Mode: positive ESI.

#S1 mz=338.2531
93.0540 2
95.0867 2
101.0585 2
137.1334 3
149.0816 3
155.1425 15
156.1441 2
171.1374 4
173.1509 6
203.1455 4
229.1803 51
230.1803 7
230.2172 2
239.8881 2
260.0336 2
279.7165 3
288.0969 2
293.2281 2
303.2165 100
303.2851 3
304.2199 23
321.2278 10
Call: Ion C16H36NO6+, likely [M+NH4]+ of C16H32O6; structure open. Class: Glycerolipids. Eluted at 5.0 min.
Chance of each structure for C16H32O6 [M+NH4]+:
[3-(2,3-dihydroxypropoxy)-2-hydroxypropyl] decanoate, CCCCCCCCCC(=O)OCC(O)COCC(O)CO, p=0.53
[2-(2,3-dihydroxypropoxy)-3-hydroxypropyl] decanoate, CCCCCCCCCC(=O)OCC(CO)OCC(O)CO, p=0.04
other, p=0.43
Peak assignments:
m/z 321.2278 C16H33O6+ loss of NH3
m/z 303.2165 C16H31O5+ loss of H2O + NH3
m/z 229.1803 C13H25O3+
m/z 155.1425 C10H19O+

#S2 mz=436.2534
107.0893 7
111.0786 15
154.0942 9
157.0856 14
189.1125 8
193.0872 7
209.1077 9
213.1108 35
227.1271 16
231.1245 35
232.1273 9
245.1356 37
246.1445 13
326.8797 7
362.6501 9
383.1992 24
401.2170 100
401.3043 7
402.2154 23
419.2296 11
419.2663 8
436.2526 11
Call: The ion is C20H38NO9+. Class: Glycerolipids. Eluted at 4.2 min.
Peak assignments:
m/z 436.2526 precursor
m/z 419.2296 C20H35O9+ loss of NH3
m/z 402.2154 C19H32NO8+ loss of CH6O
m/z 401.2170 C20H33O8+ loss of H2O + NH3
m/z 227.1271 C12H19O4+
m/z 213.1108 C11H17O4+
m/z 193.0872 C11H13O3+
m/z 189.1125 C9H17O4+
m/z 157.0856 C8H13O3+

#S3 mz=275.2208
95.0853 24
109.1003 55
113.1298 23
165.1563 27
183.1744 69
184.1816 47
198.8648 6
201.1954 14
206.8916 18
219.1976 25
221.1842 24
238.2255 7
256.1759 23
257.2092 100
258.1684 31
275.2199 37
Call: [M+H]+ of MG 12:0, C15H30O4. Eluted at 6.0 min.
Peak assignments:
m/z 275.2199 precursor
m/z 257.2092 C15H29O3+ loss of H2O
m/z 183.1744 C12H23O+ loss of C3H8O3
m/z 109.1003 C8H13+
m/z 95.0853 C7H11+

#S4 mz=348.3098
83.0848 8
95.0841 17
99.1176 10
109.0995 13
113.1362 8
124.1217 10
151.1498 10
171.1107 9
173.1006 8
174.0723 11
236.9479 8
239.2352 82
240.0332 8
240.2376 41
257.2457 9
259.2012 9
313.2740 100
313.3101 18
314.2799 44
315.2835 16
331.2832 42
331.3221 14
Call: The ion is C19H42NO4+. Eluted at 7.4 min.
Peak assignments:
m/z 331.2832 C19H39O4+ loss of NH3
m/z 313.2740 C19H37O3+ loss of H2O + NH3
m/z 257.2457 C16H33O2+ loss of C3H9NO2
m/z 239.2352 C16H31O+
m/z 99.1176 C7H15+
m/z 95.0841 C7H11+
m/z 83.0848 C6H11+

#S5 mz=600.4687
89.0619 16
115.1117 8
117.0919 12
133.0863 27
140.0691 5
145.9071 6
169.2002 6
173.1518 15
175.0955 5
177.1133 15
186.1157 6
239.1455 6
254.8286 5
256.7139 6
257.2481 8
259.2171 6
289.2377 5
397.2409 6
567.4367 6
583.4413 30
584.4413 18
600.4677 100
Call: The ion is C30H66NO10+. Eluted at 6.8 min.
Peak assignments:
m/z 600.4677 precursor
m/z 584.4413 C29H62NO10+ loss of CH4
m/z 583.4413 C30H63O10+ loss of NH3
m/z 289.2377 C16H33O4+
m/z 257.2481 C16H33O2+
m/z 177.1133 C8H17O4+
m/z 175.0955 C8H15O4+
m/z 133.0863 C6H13O3+
m/z 117.0919 C6H13O2+
m/z 115.1117 C7H15O+

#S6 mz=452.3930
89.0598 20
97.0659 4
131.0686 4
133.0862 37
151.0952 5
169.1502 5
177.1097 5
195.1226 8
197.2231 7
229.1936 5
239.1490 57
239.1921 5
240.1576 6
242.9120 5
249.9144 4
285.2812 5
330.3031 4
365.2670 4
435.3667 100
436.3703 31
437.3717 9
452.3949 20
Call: Ion C24H54NO6+, likely [M+NH4]+ of C24H50O6; structure open. Class: Organooxygen compounds. Eluted at 7.6 min.
Chance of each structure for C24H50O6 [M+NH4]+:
CCCCCCCCCCCCCCOCCOCCOCCOCCOCCO, p=0.52
other, p=0.48
Peak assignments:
m/z 452.3949 precursor
m/z 435.3667 C24H51O6+ loss of NH3
m/z 239.1490 C10H23O6+
m/z 229.1936 C17H25+
m/z 195.1226 C8H19O5+
m/z 151.0952 C6H15O4+

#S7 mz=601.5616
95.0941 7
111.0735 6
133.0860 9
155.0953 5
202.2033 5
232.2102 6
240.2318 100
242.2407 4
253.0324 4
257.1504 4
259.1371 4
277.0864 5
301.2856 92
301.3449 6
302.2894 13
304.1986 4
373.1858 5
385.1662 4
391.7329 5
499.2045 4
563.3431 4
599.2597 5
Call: The ion is C34H73N4O4+. Eluted at 4.8 min.
Peak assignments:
m/z 301.2856 C17H37N2O2+
m/z 257.1504 C12H21N2O4+
m/z 240.2318 C15H30NO+

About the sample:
Species: Homo sapiens
MS platform: maXis
Study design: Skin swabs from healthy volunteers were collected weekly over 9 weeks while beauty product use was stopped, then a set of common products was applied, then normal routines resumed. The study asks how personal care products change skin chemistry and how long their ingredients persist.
Treatment: common beauty products applied
Time: week 5.5
Method: C18 positive ESI, maXis Q-TOF
Material: skin swab, Arm
Clinical group: healthy
Dataset: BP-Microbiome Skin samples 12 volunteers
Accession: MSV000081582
